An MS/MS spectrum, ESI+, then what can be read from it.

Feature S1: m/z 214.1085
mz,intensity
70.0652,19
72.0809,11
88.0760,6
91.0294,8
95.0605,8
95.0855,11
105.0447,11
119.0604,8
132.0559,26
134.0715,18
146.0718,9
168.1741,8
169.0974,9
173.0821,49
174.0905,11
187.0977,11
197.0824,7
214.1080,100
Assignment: The ion is C11H12N5+. RT = 307 s.
Fragment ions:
70.0652 C4H8N+ loss of C7H4N4
91.0294 C5H3N2+ loss of C6H9N3
95.0605 C5H7N2+ loss of C6H5N3
105.0447 C6H5N2+ loss of C5H7N3
119.0604 C7H7N2+ loss of C4H5N3
132.0559 C7H6N3+ loss of C4H6N2
134.0715 C7H8N3+ loss of C4H4N2
146.0718 C8H8N3+ loss of C3H4N2
173.0821 C9H9N4+ loss of C2H3N
174.0905 C9H10N4+•
187.0977 C10H11N4+ loss of HCN
197.0824 C11H9N4+ loss of NH3
214.1080 C11H12N5+ precursor

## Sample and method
Species: Mus musculus
Acquired on: Q Exactive
Time: 89 days post infection
Material: large intestine tissue
Method: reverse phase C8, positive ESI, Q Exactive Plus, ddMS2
Treatment: Trypanosoma cruzi infection
Setting: 5 cm from anus
Health: Chagas disease
Data set: Mice GIMap Large-Intestine Positive
Accession: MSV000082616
